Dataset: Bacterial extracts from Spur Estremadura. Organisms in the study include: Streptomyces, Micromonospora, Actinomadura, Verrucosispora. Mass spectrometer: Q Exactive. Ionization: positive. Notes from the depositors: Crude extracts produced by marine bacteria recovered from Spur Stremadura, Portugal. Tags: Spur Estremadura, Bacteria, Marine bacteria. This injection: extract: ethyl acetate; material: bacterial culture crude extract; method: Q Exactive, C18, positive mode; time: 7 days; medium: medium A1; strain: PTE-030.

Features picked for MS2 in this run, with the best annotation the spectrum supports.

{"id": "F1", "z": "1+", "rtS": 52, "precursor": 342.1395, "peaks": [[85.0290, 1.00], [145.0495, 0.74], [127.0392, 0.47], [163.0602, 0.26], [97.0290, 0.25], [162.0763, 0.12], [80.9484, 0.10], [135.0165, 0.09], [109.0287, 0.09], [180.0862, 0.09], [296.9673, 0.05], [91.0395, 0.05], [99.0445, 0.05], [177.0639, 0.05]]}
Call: C12H24NO10+; most likely C12H20O10 as [M+NH4]+. No structure assigned.
Candidates for C12H20O10 [M+NH4]+, with the chance of each: bis-fructose 2',1:2,1'-dianhydride, OCC1OC2(COC3(CO2)OC(CO)C(O)C3O)C(O)C1O: 11%; OCC1OC(O)C(O)C(O)C1OC1OC2COC(C2O)C1O: 10%; OCC1OC2OCC3(OCC(O)C(O)C3O)OC2C(O)C1O: 10%; OCC1OC2OC3C(OC(CO)C(O)C3O)OC2C(O)C1O: 10%; OCC1OC2OCC3(OC(CO)C(O)C3O)OC2C(O)C1O: 9%; none of these: 50%
Fragment ions: 85.0290 C4H5O2+; 91.0395 C3H7O3+; 97.0290 C5H5O2+; 99.0445 C5H7O2+; 109.0287 C6H5O2+; 127.0392 C6H7O3+; 145.0495 C6H9O4+; 162.0763 C6H12NO4+; 163.0602 C6H11O5+; 180.0862 C6H14NO5+

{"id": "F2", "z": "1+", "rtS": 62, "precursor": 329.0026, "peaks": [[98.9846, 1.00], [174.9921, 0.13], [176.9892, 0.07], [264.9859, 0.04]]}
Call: C10H14KN2O4S2+; most likely C10H14N2O4S2 as [M+K]+. No structure assigned.
Fragment ions: 98.9846 C2H4KO2+; 176.9892 C6H6KN2S+; 264.9859 C9H10KN2OS2+ (loss of CH2O2 + H2O)

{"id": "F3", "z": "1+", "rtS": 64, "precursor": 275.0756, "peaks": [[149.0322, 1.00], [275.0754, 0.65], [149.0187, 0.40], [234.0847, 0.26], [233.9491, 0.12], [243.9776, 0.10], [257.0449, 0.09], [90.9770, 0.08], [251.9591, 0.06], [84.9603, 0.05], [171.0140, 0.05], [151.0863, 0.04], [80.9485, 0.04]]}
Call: Ion formula C10H12N4NaO4+; adduct and structure open.
Fragment ions: 149.0187 C4H4N3NaO2+•; 149.0322 C5H6N2NaO2+; 151.0863 C8H11N2O+; 171.0140 C4H3N4O4+; 275.0754 C10H12N4NaO4+ (precursor)

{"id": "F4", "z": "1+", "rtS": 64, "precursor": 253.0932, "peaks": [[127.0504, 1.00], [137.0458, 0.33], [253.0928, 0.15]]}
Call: Ion formula C10H13N4O4+; adduct and structure open.
Fragment ions: 127.0504 C5H7N2O2+; 137.0458 C5H5N4O+; 253.0928 C10H13N4O4+ (precursor)

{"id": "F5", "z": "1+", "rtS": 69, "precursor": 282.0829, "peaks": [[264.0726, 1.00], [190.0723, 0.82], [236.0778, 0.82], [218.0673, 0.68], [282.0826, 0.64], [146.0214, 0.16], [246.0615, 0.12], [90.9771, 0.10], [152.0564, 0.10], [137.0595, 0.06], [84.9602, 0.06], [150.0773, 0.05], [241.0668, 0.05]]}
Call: C10H12N5O5+; most likely C10H11N5O5 as [M+H]+. No structure assigned.
Candidates for C10H11N5O5 [M+H]+, with the chance of each: 2-[(6-oxo-1,7-dihydropurin-2-yl)amino]pentanedioic acid, O=C(O)CCC(Nc1nc2nc[nH]c2c(=O)[nH]1)C(=O)O: 44%; Nc1nc2c(nc3n2C2OC(C3O)C(O)C2O)c(=O)[nH]1: 13%; none of these: 43%
Fragment ions: 150.0773 C6H8N5+; 152.0564 C5H6N5O+; 190.0723 C8H8N5O+ (loss of C2H4O4); 218.0673 C9H8N5O2+ (loss of CH2O2 + H2O); 236.0778 C9H10N5O3+ (loss of CH2O2); 246.0615 C10H8N5O3+ (loss of 2 H2O); 264.0726 C10H10N5O4+ (loss of H2O); 282.0826 C10H12N5O5+ (precursor)

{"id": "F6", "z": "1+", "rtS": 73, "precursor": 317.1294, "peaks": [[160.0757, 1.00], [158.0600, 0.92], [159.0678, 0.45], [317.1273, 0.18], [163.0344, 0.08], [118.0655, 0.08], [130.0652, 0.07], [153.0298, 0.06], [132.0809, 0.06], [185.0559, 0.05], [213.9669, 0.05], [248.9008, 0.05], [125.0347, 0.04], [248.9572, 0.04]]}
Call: Ion formula C20H17N2O2+; adduct and structure open.
Candidates for C20H16N2O2 [M+H]+, with the chance of each: Oc1ccc2ccccc2c1NNc1c(O)ccc2ccccc12 (in silico): 13%; 5-[2-(8-hydroxyquinolin-5-yl)ethyl]quinolin-8-ol, Oc1ccc(CCc2ccc(O)c3ncccc23)c2cccnc12: 9%; none of these: 78%
Fragment ions: 118.0655 C8H8N+; 125.0347 C5H5N2O2+; 130.0652 C9H8N+; 132.0809 C9H10N+; 158.0600 C10H8NO+; 159.0678 C10H9NO+•; 160.0757 C10H10NO+; 317.1273 C20H17N2O2+ (precursor)

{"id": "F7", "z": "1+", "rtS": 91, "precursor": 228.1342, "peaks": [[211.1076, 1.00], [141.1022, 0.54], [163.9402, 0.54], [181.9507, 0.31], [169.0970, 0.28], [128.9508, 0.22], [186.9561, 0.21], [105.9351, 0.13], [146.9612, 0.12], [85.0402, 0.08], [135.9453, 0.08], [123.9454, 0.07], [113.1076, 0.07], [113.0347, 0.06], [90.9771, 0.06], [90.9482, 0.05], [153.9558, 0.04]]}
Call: C10H18N3O3+; most likely C10H17N3O3 as [M+H]+. No structure assigned.
Candidates for C10H17N3O3 [M+H]+, with the chance of each: CC(C)CC1NC(=O)C(CC(N)=O)NC1=O: 22%; Cordycedipeptide A, CCC(C)C1NC(=O)C(CC(N)=O)NC1=O: 9%; none of these: 69%
Fragment ions: 85.0402 C3H5N2O+; 113.0347 C4H5N2O2+; 113.1076 C6H13N2+; 141.1022 C7H13N2O+ (loss of C3H5NO2); 169.0970 C8H13N2O2+ (loss of C2H5NO); 211.1076 C10H15N2O3+ (loss of NH3)

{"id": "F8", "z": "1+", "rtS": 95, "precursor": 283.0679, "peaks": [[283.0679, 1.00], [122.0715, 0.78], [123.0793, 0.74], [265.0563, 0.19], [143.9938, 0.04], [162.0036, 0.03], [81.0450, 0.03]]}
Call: C11H15N4OS2+; most likely C11H14N4OS2 as [M+H]+. No structure assigned.
Candidates for C11H14N4OS2 [M+H]+, with the chance of each: Cc1ncc(Cn2c(C)c(CO)sc2=S)c(N)n1 (in silico): 23%; none of these: 77%
Fragment ions: 81.0450 C4H5N2+; 122.0715 C6H8N3+; 123.0793 C6H9N3+•; 143.9938 C5H6NS2+; 162.0036 C5H8NOS2+; 265.0563 C11H13N4S2+ (loss of H2O); 283.0679 C11H15N4OS2+ (precursor)

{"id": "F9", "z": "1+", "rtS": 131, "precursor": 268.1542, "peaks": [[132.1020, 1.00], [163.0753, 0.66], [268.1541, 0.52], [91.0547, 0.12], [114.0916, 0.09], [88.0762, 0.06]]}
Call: Ion formula C14H22NO4+; adduct and structure open.
Fragment ions: 88.0762 C4H10NO+; 91.0547 C7H7+; 114.0916 C6H12NO+; 132.1020 C6H14NO2+; 163.0753 C10H11O2+; 268.1541 C14H22NO4+ (precursor)

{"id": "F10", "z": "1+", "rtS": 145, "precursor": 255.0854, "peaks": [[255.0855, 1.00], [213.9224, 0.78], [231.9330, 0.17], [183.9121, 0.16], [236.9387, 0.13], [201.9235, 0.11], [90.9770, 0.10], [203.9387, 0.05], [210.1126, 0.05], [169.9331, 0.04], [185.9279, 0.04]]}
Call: No annotation.

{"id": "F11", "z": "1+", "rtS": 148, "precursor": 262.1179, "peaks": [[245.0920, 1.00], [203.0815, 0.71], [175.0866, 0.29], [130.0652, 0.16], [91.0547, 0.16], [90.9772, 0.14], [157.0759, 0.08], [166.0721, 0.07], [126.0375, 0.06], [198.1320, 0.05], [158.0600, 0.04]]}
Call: Ion formula C13H16N3O3+; adduct and structure open.
Fragment ions: 91.0547 C7H7+; 130.0652 C9H8N+; 157.0759 C10H9N2+; 158.0600 C10H8NO+; 175.0866 C10H11N2O+ (loss of C3H5NO2); 203.0815 C11H11N2O2+ (loss of C2H5NO); 245.0920 C13H13N2O3+ (loss of NH3)

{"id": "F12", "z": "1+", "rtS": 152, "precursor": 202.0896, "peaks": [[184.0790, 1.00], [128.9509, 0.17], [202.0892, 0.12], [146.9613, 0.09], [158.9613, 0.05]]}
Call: C9H16NO2S+; most likely C9H15NO2S as [M+H]+. No structure assigned.
Fragment ions: 184.0790 C9H14NOS+ (loss of H2O); 202.0892 C9H16NO2S+ (precursor)

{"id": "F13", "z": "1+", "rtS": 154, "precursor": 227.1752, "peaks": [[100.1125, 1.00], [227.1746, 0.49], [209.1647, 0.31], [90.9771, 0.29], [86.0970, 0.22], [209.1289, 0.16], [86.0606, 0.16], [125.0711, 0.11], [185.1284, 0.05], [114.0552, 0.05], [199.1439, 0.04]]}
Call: Ion formula C12H23N2O2+; adduct and structure open.
Fragment ions: 86.0606 C4H8NO+; 86.0970 C5H12N+; 100.1125 C6H14N+; 114.0552 C5H8NO2+; 125.0711 C6H9N2O+; 185.1284 C9H17N2O2+ (loss of C3H6); 199.1439 C10H19N2O2+ (loss of C2H4); 209.1647 C12H21N2O+ (loss of H2O); 227.1746 C12H23N2O2+ (precursor)

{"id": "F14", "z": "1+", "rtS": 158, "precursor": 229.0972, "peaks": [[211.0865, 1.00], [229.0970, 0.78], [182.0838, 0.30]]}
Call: C13H13N2O2+; most likely C13H12N2O2 as [M+H]+. No structure assigned.
Candidates for C13H12N2O2 [M+H]+, with the chance of each: 2-(2-aminoanilino)benzoic acid, Nc1ccccc1Nc1ccccc1C(=O)O: 18%; 1-(9H-pyrido[3,4-b]indol-1-yl)ethane-1,2-diol, OCC(O)c1nccc2c1[nH]c1ccccc12: 9%; 9-amino-1,2-dihydroacridine-1,2-diol, Nc1c2c(nc3ccccc13)C=CC(O)C2O: 9%; none of these: 64%
Fragment ions: 182.0838 C12H10N2+•; 211.0865 C13H11N2O+ (loss of H2O); 229.0970 C13H13N2O2+ (precursor)

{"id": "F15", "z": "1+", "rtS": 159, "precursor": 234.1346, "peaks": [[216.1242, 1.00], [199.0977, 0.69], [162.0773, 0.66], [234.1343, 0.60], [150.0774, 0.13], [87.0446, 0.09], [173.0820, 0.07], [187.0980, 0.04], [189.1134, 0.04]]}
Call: C11H16N5O+; most likely C11H15N5O as [M+H]+. No structure assigned.
Fragment ions: 150.0774 C6H8N5+ (loss of C5H8O); 162.0773 C7H8N5+ (loss of C4H8O); 173.0820 C9H9N4+ (loss of C2H7NO); 187.0980 C10H11N4+ (loss of CH5NO); 189.1134 C10H13N4+ (loss of CH3NO); 199.0977 C11H11N4+ (loss of H2O + NH3); 216.1242 C11H14N5+ (loss of H2O); 234.1343 C11H16N5O+ (precursor)

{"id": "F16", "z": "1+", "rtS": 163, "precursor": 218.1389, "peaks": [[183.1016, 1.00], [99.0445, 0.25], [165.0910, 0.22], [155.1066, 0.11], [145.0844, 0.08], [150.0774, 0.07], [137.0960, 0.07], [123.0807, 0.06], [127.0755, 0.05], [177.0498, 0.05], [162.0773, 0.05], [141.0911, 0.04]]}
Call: C10H20NO4+; most likely C10H16O4 as [M+NH4]+. No structure assigned.
Candidates for C10H16O4 [M+NH4]+, with the chance of each: 6,9-dioxo-decanoic acid, CC(=O)CCC(=O)CCCCC(=O)O: 22%; none of these: 78%
Fragment ions: 99.0445 C5H7O2+; 123.0807 C8H11O+ (loss of C2H9NO3); 127.0755 C7H11O2+ (loss of C3H9NO2); 137.0960 C9H13O+ (loss of CH7NO3); 141.0911 C8H13O2+ (loss of C2H7NO2); 155.1066 C9H15O2+ (loss of CH5NO2); 165.0910 C10H13O2+ (loss of 2 H2O + NH3); 183.1016 C10H15O3+ (loss of H2O + NH3)

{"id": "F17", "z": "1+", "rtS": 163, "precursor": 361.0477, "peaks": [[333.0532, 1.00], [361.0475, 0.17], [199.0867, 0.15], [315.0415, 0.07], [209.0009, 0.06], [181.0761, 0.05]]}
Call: No annotation.

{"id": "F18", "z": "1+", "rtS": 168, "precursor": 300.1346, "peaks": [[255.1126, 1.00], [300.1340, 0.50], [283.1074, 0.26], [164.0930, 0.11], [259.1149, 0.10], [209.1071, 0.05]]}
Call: C16H18N3O3+; most likely C16H17N3O3 as [M+H]+. No structure assigned.
Fragment ions: 209.1071 C14H13N2+ (loss of C2H5NO3); 255.1126 C15H15N2O2+ (loss of CH3NO); 283.1074 C16H15N2O3+ (loss of NH3); 300.1340 C16H18N3O3+ (precursor)

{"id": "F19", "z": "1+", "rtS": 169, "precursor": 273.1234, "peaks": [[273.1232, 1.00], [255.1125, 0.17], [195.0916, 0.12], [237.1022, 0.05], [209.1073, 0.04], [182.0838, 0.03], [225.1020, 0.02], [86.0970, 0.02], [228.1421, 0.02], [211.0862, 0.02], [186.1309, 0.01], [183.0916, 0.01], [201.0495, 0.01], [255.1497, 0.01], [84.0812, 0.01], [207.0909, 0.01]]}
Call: C15H17N2O3+; most likely C15H16N2O3 as [M+H]+. No structure assigned.
Candidates for C15H16N2O3 [M+H]+, with the chance of each: OCC(O)C(O)Cc1nccc2c1[nH]c1ccccc12 (in silico): 19%; 4-(9H-Pyrido[3,4-b]indol-1-yl)-1,2,4-butanetriol, OCC(O)CC(O)c1nccc2c1[nH]c1ccccc12: 4%; none of these: 77%
Fragment ions: 84.0812 C5H10N+; 86.0970 C5H12N+; 182.0838 C12H10N2+•; 183.0916 C12H11N2+ (loss of C3H6O3); 195.0916 C13H11N2+ (loss of C2H6O3); 207.0909 C14H11N2+ (loss of CH6O3); 209.1073 C14H13N2+ (loss of CH2O2 + H2O); 211.0862 C13H11N2O+ (loss of C2H6O2); 225.1020 C14H13N2O+ (loss of CH4O2); 237.1022 C15H13N2O+ (loss of 2 H2O); 255.1125 C15H15N2O2+ (loss of H2O); 273.1232 C15H17N2O3+ (precursor)

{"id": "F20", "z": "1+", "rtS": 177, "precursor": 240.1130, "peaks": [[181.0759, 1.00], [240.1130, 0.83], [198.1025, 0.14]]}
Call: C14H14N3O+; most likely C14H13N3O as [M+H]+. No structure assigned.
Candidates for C14H13N3O [M+H]+, with the chance of each: CC(=O)NCc1nccc2c1[nH]c1ccccc12 (in silico): 10%; N-(4-quinoxalin-6-ylbut-3-ynyl)acetamide, CC(=O)NCCC#Cc1ccc2nccnc2c1: 5%; N-(4-quinoxalin-2-ylbut-3-ynyl)acetamide, CC(=O)NCCC#Cc1cnc2ccccc2n1: 4%; none of these: 81%
Fragment ions: 181.0759 C12H9N2+ (loss of C2H5NO); 198.1025 C12H12N3+ (loss of C2H2O); 240.1130 C14H14N3O+ (precursor)
